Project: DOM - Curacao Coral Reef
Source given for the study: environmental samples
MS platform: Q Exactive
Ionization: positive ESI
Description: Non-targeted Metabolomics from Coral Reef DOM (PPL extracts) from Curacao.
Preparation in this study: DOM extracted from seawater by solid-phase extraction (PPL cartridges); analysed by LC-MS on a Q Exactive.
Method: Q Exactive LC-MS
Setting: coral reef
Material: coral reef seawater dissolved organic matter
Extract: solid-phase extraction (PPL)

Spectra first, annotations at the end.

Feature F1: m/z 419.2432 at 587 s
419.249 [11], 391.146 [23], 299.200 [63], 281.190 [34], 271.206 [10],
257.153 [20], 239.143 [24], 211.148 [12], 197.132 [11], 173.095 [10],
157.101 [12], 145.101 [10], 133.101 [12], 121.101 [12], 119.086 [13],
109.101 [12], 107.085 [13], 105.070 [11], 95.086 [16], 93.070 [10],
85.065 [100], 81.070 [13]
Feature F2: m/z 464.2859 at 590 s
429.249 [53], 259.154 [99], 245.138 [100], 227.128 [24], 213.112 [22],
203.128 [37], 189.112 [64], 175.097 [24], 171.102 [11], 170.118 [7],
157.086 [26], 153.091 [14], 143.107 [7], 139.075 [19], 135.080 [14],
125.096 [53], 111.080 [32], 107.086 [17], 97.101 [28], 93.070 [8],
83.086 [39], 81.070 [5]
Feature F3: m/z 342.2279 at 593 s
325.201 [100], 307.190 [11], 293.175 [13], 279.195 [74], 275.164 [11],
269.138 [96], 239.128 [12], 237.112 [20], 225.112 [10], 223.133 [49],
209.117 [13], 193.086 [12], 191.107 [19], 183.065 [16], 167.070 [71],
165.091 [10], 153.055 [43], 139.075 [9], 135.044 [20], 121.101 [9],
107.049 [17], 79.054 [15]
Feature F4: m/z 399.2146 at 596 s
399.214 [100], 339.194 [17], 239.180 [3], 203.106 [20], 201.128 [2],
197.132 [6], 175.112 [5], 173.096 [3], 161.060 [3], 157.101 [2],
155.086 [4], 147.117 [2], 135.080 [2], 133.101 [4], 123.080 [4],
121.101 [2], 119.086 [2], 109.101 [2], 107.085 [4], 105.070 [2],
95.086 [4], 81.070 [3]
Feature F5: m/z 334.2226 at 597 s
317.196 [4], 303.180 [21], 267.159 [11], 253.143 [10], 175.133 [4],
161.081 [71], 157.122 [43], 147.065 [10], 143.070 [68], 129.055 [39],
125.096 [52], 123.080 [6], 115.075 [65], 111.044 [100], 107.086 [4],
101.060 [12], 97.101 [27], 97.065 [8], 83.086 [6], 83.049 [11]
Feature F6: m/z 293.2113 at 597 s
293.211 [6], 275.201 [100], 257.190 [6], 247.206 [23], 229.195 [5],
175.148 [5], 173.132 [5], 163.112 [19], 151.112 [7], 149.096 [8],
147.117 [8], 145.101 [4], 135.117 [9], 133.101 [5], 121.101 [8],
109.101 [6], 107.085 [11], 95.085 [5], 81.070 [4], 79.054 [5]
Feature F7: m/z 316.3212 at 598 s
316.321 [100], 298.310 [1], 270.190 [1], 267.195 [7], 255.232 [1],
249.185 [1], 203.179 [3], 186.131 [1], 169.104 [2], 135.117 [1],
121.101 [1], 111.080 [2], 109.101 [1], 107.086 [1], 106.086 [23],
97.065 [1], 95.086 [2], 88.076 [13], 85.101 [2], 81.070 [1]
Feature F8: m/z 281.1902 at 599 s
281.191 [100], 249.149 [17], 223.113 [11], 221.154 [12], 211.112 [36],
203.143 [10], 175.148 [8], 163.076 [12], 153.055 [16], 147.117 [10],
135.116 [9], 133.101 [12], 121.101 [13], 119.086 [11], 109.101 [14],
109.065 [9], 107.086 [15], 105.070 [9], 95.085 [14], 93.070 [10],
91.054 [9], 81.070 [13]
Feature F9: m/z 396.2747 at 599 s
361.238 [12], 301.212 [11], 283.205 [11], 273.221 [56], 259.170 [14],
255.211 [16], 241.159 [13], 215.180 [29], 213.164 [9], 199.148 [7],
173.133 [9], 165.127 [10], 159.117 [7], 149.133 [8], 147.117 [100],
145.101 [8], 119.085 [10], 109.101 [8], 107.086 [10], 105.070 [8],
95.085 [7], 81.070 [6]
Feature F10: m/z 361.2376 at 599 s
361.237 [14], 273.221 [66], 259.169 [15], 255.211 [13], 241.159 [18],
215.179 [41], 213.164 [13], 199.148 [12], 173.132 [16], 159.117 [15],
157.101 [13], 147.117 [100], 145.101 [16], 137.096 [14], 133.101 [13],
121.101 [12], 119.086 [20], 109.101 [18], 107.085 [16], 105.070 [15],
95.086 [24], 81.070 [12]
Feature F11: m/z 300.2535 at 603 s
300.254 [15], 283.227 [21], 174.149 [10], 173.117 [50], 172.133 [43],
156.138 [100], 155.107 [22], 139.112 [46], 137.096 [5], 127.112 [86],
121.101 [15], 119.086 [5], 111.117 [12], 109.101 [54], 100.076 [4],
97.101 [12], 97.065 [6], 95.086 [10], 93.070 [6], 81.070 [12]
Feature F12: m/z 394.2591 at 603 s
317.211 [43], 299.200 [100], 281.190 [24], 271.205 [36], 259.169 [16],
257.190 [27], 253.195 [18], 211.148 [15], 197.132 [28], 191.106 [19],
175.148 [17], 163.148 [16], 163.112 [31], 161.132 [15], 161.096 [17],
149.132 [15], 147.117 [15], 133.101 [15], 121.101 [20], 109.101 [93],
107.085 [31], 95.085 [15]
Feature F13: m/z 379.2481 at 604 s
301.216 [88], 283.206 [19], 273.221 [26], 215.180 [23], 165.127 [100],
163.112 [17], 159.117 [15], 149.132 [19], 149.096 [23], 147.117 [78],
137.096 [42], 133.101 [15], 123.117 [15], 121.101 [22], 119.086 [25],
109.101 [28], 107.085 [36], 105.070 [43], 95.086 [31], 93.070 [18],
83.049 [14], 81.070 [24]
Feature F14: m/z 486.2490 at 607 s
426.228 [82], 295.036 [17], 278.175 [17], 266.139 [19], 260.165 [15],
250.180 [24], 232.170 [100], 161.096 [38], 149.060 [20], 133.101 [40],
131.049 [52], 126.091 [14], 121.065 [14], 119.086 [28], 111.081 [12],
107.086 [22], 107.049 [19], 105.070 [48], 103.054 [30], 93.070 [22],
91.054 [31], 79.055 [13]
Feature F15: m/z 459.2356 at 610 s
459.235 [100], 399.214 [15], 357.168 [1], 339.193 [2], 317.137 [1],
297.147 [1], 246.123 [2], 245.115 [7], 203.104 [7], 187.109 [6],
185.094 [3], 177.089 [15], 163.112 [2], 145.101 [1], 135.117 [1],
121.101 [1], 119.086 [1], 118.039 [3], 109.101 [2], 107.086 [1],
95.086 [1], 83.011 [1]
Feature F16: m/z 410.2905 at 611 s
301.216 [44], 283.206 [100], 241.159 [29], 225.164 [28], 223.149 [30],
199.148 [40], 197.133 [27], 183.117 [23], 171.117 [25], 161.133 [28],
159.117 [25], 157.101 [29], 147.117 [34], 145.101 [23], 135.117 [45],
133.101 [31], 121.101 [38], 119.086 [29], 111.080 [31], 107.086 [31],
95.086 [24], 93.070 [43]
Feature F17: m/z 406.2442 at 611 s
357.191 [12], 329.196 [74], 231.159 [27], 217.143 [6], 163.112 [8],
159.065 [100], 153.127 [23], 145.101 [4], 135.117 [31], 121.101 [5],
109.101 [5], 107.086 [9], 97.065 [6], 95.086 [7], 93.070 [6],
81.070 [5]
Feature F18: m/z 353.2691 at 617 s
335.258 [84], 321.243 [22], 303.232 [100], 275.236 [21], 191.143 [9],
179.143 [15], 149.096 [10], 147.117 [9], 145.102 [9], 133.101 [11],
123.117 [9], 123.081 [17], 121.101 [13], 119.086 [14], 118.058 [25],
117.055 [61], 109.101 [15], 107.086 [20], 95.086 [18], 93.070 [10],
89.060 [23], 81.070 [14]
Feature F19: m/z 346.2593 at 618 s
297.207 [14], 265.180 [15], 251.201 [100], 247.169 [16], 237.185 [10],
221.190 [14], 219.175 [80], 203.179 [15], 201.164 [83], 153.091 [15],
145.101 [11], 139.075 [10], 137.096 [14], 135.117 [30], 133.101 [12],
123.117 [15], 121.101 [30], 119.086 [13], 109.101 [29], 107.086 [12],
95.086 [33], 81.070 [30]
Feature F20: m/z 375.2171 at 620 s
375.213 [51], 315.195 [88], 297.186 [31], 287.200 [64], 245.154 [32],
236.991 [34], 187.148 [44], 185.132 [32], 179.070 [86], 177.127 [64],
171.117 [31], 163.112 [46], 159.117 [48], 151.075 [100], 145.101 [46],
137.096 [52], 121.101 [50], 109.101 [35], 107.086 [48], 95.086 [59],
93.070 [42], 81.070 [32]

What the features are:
F1 (419.2432): The ion is C24H35O6+. Estimated probability 1.00.
Annotated peaks: 81.070 = C6H9+ | 85.065 = C5H9O+ | 93.070 = C7H9+ | 95.086 = C7H11+ | 105.070 = C8H9+ | 107.085 = C8H11+ | 109.101 = C8H13+ | 119.086 = C9H11+ | 121.101 = C9H13+ | 133.101 = C10H13+ | 145.101 = C11H13+ | 157.101 = C12H13+ | 197.132 = C15H17+ | 211.148 = C16H19+ | 239.143 = C17H19O+ | 257.153 = C17H21O2+ | 271.206 = C19H27O+ | 281.190 = C20H25O+ | 299.200 = C20H27O2+
F2 (464.2859): Likely formula C22H38O9 ([M+NH4]+, ion C22H42NO9+). Estimated probability 0.97.
Annotated peaks: 81.070 = C6H9+ | 83.086 = C6H11+ | 93.070 = C7H9+ | 97.101 = C7H13+ | 107.086 = C8H11+ | 111.080 = C7H11O+ | 125.096 = C8H13O+ | 135.080 = C9H11O+ | 139.075 = C8H11O2+ | 143.107 = C8H15O2+ | 153.091 = C9H13O2+ | 157.086 = C8H13O3+ | 170.118 = C9H16NO2+ | 171.102 = C9H15O3+ | 175.097 = C8H15O4+ | 189.112 = C9H17O4+ | 203.128 = C10H19O4+ | 213.112 = C11H17O4+ | 227.128 = C12H19O4+ | 245.138 = C12H21O5+ | 259.154 = C13H23O5+ | 429.249 = C22H37O8+ (H2O + NH3 lost)
Ranked candidates for C22H38O9 [M+NH4]+: COC(=O)CCCCCCCC(=O)OCC(O)COC(=O)CCCCCCCC(=O)O (in silico) (0.05) | COC(=O)CCCCCCCC(=O)OC(CO)COC(=O)CCCCCCCC(=O)O (in silico) (0.04) | COC(=O)CCCCCCCC(=O)OCC(CO)OC(=O)CCCCCCCC(=O)O (in silico) (0.04) | none of these (0.87)
F3 (342.2279): Likely formula C18H28O5 ([M+NH4]+, ion C18H32NO5+). Estimated probability 0.96.
Annotated peaks: 79.054 = C6H7+ | 107.049 = C7H7O+ | 121.101 = C9H13+ | 135.044 = C8H7O2+ | 139.075 = C8H11O2+ | 153.055 = C8H9O3+ | 165.091 = C10H13O2+ | 167.070 = C9H11O3+ | 183.065 = C9H11O4+ | 209.117 = C12H17O3+ | 223.133 = C13H19O3+ | 225.112 = C12H17O4+ | 239.128 = C13H19O4+ | 269.138 = C14H21O5+ (C4H11N lost) | 275.164 = C17H23O3+ (CH9NO2 lost) | 279.195 = C17H27O3+ (CH5NO2 lost) | 293.175 = C17H25O4+ (CH7NO lost) | 307.190 = C18H27O4+ (H2O + NH3 lost) | 325.201 = C18H29O5+ (NH3 lost)
F4 (399.2146): Likely formula C22H32O5 ([M+Na]+, ion C22H32NaO5+).
Annotated peaks: 81.070 = C6H9+ | 95.086 = C7H11+ | 105.070 = C8H9+ | 107.085 = C8H11+ | 109.101 = C8H13+ | 119.086 = C9H11+ | 121.101 = C9H13+ | 123.080 = C8H11O+ | 133.101 = C10H13+ | 135.080 = C9H11O+ | 147.117 = C11H15+ | 155.086 = C12H11+ | 157.101 = C12H13+ | 161.060 = C10H9O2+ | 173.096 = C12H13O+ | 175.112 = C12H15O+ | 197.132 = C15H17+ | 201.128 = C14H17O+ | 203.106 = C13H15O2+ | 239.180 = C18H23+ | 339.194 = C20H28NaO3+ (C2H4O2 lost) | 399.214 = precursor
F5 (334.2226): The ion is C16H32NO6+.
Annotated peaks: 83.049 = C5H7O+ | 83.086 = C6H11+ | 97.065 = C6H9O+ | 97.101 = C7H13+ | 101.060 = C5H9O2+ | 107.086 = C8H11+ | 111.044 = C6H7O2+ | 115.075 = C6H11O2+ | 123.080 = C8H11O+ | 125.096 = C8H13O+ | 129.055 = C6H9O3+ | 143.070 = C7H11O3+ | 147.065 = C6H11O4+ | 157.122 = C9H17O2+ | 161.081 = C7H13O4+ | 175.133 = C9H19O3+ | 253.143 = C14H21O4+ (C2H11NO2 lost) | 267.159 = C15H23O4+ (CH9NO2 lost) | 303.180 = C15H27O6+ (CH5N lost) | 317.196 = C16H29O6+ (NH3 lost)
F6 (293.2113): The ion is C18H29O3+.
Annotated peaks: 79.054 = C6H7+ | 81.070 = C6H9+ | 95.085 = C7H11+ | 107.085 = C8H11+ | 109.101 = C8H13+ | 121.101 = C9H13+ | 133.101 = C10H13+ | 135.117 = C10H15+ | 145.101 = C11H13+ | 147.117 = C11H15+ | 149.096 = C10H13O+ | 151.112 = C10H15O+ | 163.112 = C11H15O+ | 173.132 = C13H17+ | 175.148 = C13H19+ | 229.195 = C17H25+ (CH2O2 + H2O lost) | 247.206 = C17H27O+ (CH2O2 lost) | 257.190 = C18H25O+ (2 H2O lost) | 275.201 = C18H27O2+ (H2O lost) | 293.211 = precursor
F7 (316.3212): The ion is C19H42NO2+. Estimated probability 1.00.
Annotated peaks: 81.070 = C6H9+ | 85.101 = C6H13+ | 95.086 = C7H11+ | 97.065 = C6H9O+ | 107.086 = C8H11+ | 109.101 = C8H13+ | 111.080 = C7H11O+ | 121.101 = C9H13+ | 135.117 = C10H15+ | 298.310 = C19H40NO+ (H2O lost) | 316.321 = precursor
F8 (281.1902): The ion is C20H25O+. Estimated probability 1.00.
Annotated peaks: 81.070 = C6H9+ | 91.054 = C7H7+ | 93.070 = C7H9+ | 95.085 = C7H11+ | 105.070 = C8H9+ | 107.086 = C8H11+ | 109.065 = C7H9O+ | 109.101 = C8H13+ | 119.086 = C9H11+ | 121.101 = C9H13+ | 133.101 = C10H13+ | 135.116 = C10H15+ | 147.117 = C11H15+ | 175.148 = C13H19+ | 203.143 = C14H19O+ (C6H6 lost) | 211.112 = C15H15O+ (C5H10 lost) | 281.191 = precursor
F9 (396.2747): Likely formula C22H34O5 ([M+NH4]+, ion C22H38NO5+). Estimated probability 0.98.
Annotated peaks: 81.070 = C6H9+ | 95.085 = C7H11+ | 105.070 = C8H9+ | 107.086 = C8H11+ | 109.101 = C8H13+ | 119.085 = C9H11+ | 145.101 = C11H13+ | 147.117 = C11H15+ | 149.133 = C11H17+ | 159.117 = C12H15+ | 165.127 = C11H17O+ | 173.133 = C13H17+ | 199.148 = C15H19+ | 213.164 = C16H21+ | 215.180 = C16H23+ | 255.211 = C19H27+ | 273.221 = C19H29O+ | 283.205 = C20H27O+ | 361.238 = C22H33O4+ (H2O + NH3 lost)
F10 (361.2376): The ion is C22H33O4+.
Annotated peaks: 81.070 = C6H9+ | 95.086 = C7H11+ | 105.070 = C8H9+ | 107.085 = C8H11+ | 109.101 = C8H13+ | 119.086 = C9H11+ | 121.101 = C9H13+ | 133.101 = C10H13+ | 137.096 = C9H13O+ | 145.101 = C11H13+ | 147.117 = C11H15+ | 157.101 = C12H13+ | 159.117 = C12H15+ | 173.132 = C13H17+ | 199.148 = C15H19+ | 213.164 = C16H21+ | 215.179 = C16H23+ | 241.159 = C17H21O+ | 255.211 = C19H27+ | 259.169 = C17H23O2+ | 273.221 = C19H29O+ (C3H4O3 lost) | 361.237 = precursor
F11 (300.2535): The ion is C17H34NO3+.
Annotated peaks: 81.070 = C6H9+ | 93.070 = C7H9+ | 95.086 = C7H11+ | 97.065 = C6H9O+ | 97.101 = C7H13+ | 100.076 = C5H10NO+ | 109.101 = C8H13+ | 111.117 = C8H15+ | 119.086 = C9H11+ | 121.101 = C9H13+ | 127.112 = C8H15O+ | 137.096 = C9H13O+ | 139.112 = C9H15O+ | 155.107 = C9H15O2+ | 156.138 = C9H18NO+ | 172.133 = C9H18NO2+ | 173.117 = C9H17O3+ | 174.149 = C9H20NO2+ | 283.227 = C17H31O3+ (NH3 lost) | 300.254 = precursor
F12 (394.2591): The ion is C22H36NO5+. Estimated probability 1.00.
Annotated peaks: 95.085 = C7H11+ | 107.085 = C8H11+ | 109.101 = C8H13+ | 121.101 = C9H13+ | 133.101 = C10H13+ | 147.117 = C11H15+ | 149.132 = C11H17+ | 161.096 = C11H13O+ | 161.132 = C12H17+ | 163.112 = C11H15O+ | 163.148 = C12H19+ | 175.148 = C13H19+ | 191.106 = C12H15O2+ | 197.132 = C15H17+ | 211.148 = C16H19+ | 253.195 = C19H25+ | 257.190 = C18H25O+ | 259.169 = C17H23O2+ | 271.205 = C19H27O+ | 281.190 = C20H25O+ | 299.200 = C20H27O2+ (C2H9NO3 lost) | 317.211 = C20H29O3+ (C2H7NO2 lost)
F13 (379.2481): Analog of Guanacastepene E (CC(=O)OC1C(=O)C2C3OCC4=C3C(C)(CCC4O)CCC2(C)C1C(C)C); mass difference +2.0157, +H2. Ion C22H35O5+, neutral C22H34O5. The link is tentative.
Annotated peaks: 81.070 = C6H9+ | 93.070 = C7H9+ | 95.086 = C7H11+ | 105.070 = C8H9+ | 107.085 = C8H11+ | 109.101 = C8H13+ | 119.086 = C9H11+ | 121.101 = C9H13+ | 123.117 = C9H15+ | 133.101 = C10H13+ | 137.096 = C9H13O+ | 147.117 = C11H15+ | 149.096 = C10H13O+ | 149.132 = C11H17+ | 159.117 = C12H15+ | 163.112 = C11H15O+ | 165.127 = C11H17O+ | 273.221 = C19H29O+ | 283.206 = C20H27O+ (C2H8O4 lost) | 301.216 = C20H29O2+ (C2H6O3 lost)
F14 (486.2490): The ion is C27H36NO7+. Estimated probability 0.98.
Annotated peaks: 79.055 = C6H7+ | 91.054 = C7H7+ | 93.070 = C7H9+ | 103.054 = C8H7+ | 105.070 = C8H9+ | 107.049 = C7H7O+ | 107.086 = C8H11+ | 111.081 = C7H11O+ | 119.086 = C9H11+ | 121.065 = C8H9O+ | 126.091 = C7H12NO+ | 131.049 = C9H7O+ | 133.101 = C10H13+ | 149.060 = C9H9O2+ | 161.096 = C11H13O+ | 232.170 = C15H22NO+ | 250.180 = C15H24NO2+ | 260.165 = C16H22NO2+ | 266.139 = C14H20NO4+ | 278.175 = C16H24NO3+ | 426.228 = C25H32NO5+ (C2H4O2 lost)
F15 (459.2356): Likely formula C24H36O7 ([M+Na]+, ion C24H36NaO7+). Estimated probability 0.99.
Annotated peaks: 83.011 = C2H4NaO2+ | 95.086 = C7H11+ | 107.086 = C8H11+ | 109.101 = C8H13+ | 119.086 = C9H11+ | 121.101 = C9H13+ | 135.117 = C10H15+ | 145.101 = C11H13+ | 163.112 = C11H15O+ | 177.089 = C9H14NaO2+ | 185.094 = C11H14NaO+ | 187.109 = C11H16NaO+ | 203.104 = C11H16NaO2+ | 245.115 = C13H18NaO3+ | 246.123 = C13H19NaO3+• | 297.147 = C17H22NaO3+ | 317.137 = C18H21O5+ | 339.193 = C20H28NaO3+ | 357.168 = C19H26NaO5+ | 399.214 = C22H32NaO5+ (C2H4O2 lost) | 459.235 = precursor
F16 (410.2905): Likely formula C23H36O5 ([M+NH4]+, ion C23H40NO5+).
Annotated peaks: 93.070 = C7H9+ | 95.086 = C7H11+ | 107.086 = C8H11+ | 111.080 = C7H11O+ | 119.086 = C9H11+ | 121.101 = C9H13+ | 133.101 = C10H13+ | 135.117 = C10H15+ | 145.101 = C11H13+ | 147.117 = C11H15+ | 157.101 = C12H13+ | 159.117 = C12H15+ | 161.133 = C12H17+ | 171.117 = C13H15+ | 183.117 = C14H15+ | 197.133 = C15H17+ | 199.148 = C15H19+ | 223.149 = C17H19+ | 225.164 = C17H21+ | 283.206 = C20H27O+ | 301.216 = C20H29O2+
F17 (406.2442): Likely formula C19H32O8 ([M+NH4]+, ion C19H36NO8+). Class: Glycerolipids. Estimated probability 0.98.
Annotated peaks: 81.070 = C6H9+ | 93.070 = C7H9+ | 95.086 = C7H11+ | 97.065 = C6H9O+ | 107.086 = C8H11+ | 109.101 = C8H13+ | 121.101 = C9H13+ | 135.117 = C10H15+ | 145.101 = C11H13+ | 153.127 = C10H17O+ | 159.065 = C7H11O4+ | 163.112 = C11H15O+ | 217.143 = C11H21O4+ | 231.159 = C12H23O4+ | 329.196 = C17H29O6+ (C2H7NO2 lost) | 357.191 = C18H29O7+ (CH7NO lost)
F18 (353.2691): The ion is C21H37O4+.
Annotated peaks: 81.070 = C6H9+ | 93.070 = C7H9+ | 95.086 = C7H11+ | 107.086 = C8H11+ | 109.101 = C8H13+ | 117.055 = C5H9O3+ | 119.086 = C9H11+ | 121.101 = C9H13+ | 123.081 = C8H11O+ | 123.117 = C9H15+ | 133.101 = C10H13+ | 145.102 = C11H13+ | 147.117 = C11H15+ | 149.096 = C10H13O+ | 179.143 = C12H19O+ | 191.143 = C13H19O+ | 275.236 = C19H31O+ (C2H6O3 lost) | 303.232 = C20H31O2+ (CH6O2 lost) | 321.243 = C20H33O3+ (CH4O lost) | 335.258 = C21H35O3+ (H2O lost)
F19 (346.2593): Likely formula C18H32O5 ([M+NH4]+, ion C18H36NO5+). Estimated probability 0.99.
Annotated peaks: 81.070 = C6H9+ | 95.086 = C7H11+ | 107.086 = C8H11+ | 109.101 = C8H13+ | 119.086 = C9H11+ | 121.101 = C9H13+ | 123.117 = C9H15+ | 133.101 = C10H13+ | 135.117 = C10H15+ | 137.096 = C9H13O+ | 139.075 = C8H11O2+ | 145.101 = C11H13+ | 153.091 = C9H13O2+ | 201.164 = C15H21+ | 203.179 = C15H23+ | 219.175 = C15H23O+ | 221.190 = C15H25O+ | 237.185 = C15H25O2+ | 247.169 = C16H23O2+ (C2H13NO3 lost) | 251.201 = C16H27O2+ (C2H9NO3 lost) | 265.180 = C16H25O3+ (C2H11NO2 lost)
F20 (375.2171): The ion is C22H31O5+.
Annotated peaks: 81.070 = C6H9+ | 93.070 = C7H9+ | 95.086 = C7H11+ | 107.086 = C8H11+ | 109.101 = C8H13+ | 121.101 = C9H13+ | 137.096 = C9H13O+ | 145.101 = C11H13+ | 151.075 = C9H11O2+ | 159.117 = C12H15+ | 163.112 = C11H15O+ | 171.117 = C13H15+ | 177.127 = C12H17O+ | 179.070 = C10H11O3+ | 185.132 = C14H17+ | 187.148 = C14H19+ | 245.154 = C16H21O2+ | 287.200 = C19H27O2+ (C3H4O3 lost) | 297.186 = C20H25O2+ (C2H6O3 lost) | 315.195 = C20H27O3+ (C2H4O2 lost) | 375.213 = precursor
